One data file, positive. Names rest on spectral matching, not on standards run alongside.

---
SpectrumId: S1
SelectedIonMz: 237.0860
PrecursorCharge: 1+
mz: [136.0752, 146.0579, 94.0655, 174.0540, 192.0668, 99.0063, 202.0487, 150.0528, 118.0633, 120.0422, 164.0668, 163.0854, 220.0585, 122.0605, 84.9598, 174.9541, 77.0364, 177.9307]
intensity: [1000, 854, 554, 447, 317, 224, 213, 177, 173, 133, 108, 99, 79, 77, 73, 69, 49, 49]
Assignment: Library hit: Formylkynurenine; C11H12N2O4; [M+H]+; c1ccc(C(=O)CC(N)C(=O)O)c(NC=O)c1. Compound class: Organic oxygen compounds > Organooxygen compounds. Retention 4.3 min.
Peak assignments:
94.0655 = C6H8N+ (C5H5NO4 lost)
99.0063 = C4H3O3+ (C7H10N2O lost)
122.0605 = C7H8NO+ (C4H5NO3 lost)
136.0752 = C8H10NO+ (C3H3NO3 lost)
163.0854 = C9H11N2O+ (C2H2O3 lost)
174.0540 = C10H8NO2+ (CH5NO2 lost)
202.0487 = C11H8NO3+ (H2O + NH3 lost)
220.0585 = C11H10NO4+ (NH3 lost)

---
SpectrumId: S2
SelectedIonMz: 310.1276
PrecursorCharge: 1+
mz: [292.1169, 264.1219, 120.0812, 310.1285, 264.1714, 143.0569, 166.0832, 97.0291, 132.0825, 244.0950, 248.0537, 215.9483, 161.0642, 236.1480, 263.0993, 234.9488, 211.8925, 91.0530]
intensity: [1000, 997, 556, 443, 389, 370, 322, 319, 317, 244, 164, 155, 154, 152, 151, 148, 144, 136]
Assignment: The ion is C15H20NO6+. Estimated probability 0.98. Retention 4.4 min.
Peak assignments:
91.0530 = C7H7+
97.0291 = C5H5O2+
120.0812 = C8H10N+ (C7H10O6 lost)
244.0950 = C14H14NO3+ (CH6O3 lost)
248.0537 = C12H10NO5+ (C3H10O lost)
264.1219 = C14H18NO4+ (CH2O2 lost)
292.1169 = C15H18NO5+ (H2O lost)
310.1285 = C15H20NO6+ (precursor)

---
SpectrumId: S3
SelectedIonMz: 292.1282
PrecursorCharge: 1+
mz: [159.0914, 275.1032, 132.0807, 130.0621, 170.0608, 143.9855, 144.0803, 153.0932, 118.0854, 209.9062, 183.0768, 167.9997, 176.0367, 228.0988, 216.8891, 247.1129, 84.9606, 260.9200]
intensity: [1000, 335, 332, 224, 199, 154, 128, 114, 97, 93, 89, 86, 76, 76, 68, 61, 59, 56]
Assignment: C14H18N3O4+; most likely C14H17N3O4 as [M+H]+. No structure assigned. Likely class: Carboxylic acids and derivatives. Estimated probability 0.98. Retention 4.5 min.
Candidates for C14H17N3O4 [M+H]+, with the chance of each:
Trp-Ser, NC(Cc1c[nH]c2ccccc12)C(=O)NC(CO)C(=O)O, p=0.22
not listed, p=0.78
Peak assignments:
118.0854 = C5H12NO2+ (C9H6N2O2 lost)
132.0807 = C9H10N+ (C5H8N2O4 lost)
144.0803 = C10H10N+ (C4H8N2O4 lost)
159.0914 = C10H11N2+ (C4H7NO4 lost)
183.0768 = C8H11N2O3+ (C6H7NO lost)
275.1032 = C14H15N2O4+ (NH3 lost)

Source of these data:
Sample origin: Mus musculus
MS platform: 6545 Q-TOF LC/MS
Sample: material: bronchoalveolar lavage fluid; latitude and longitude as deposited: 40.00 N, 83.02 W; extract: chloroform-methanol-water (1:3:1); treatment: no ARDS, untreated; health: healthy
Study: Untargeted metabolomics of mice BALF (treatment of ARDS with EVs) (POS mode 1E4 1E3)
Keywords: BALF, Mouse, ARDS, lung inflammation, Extracellular vesicles
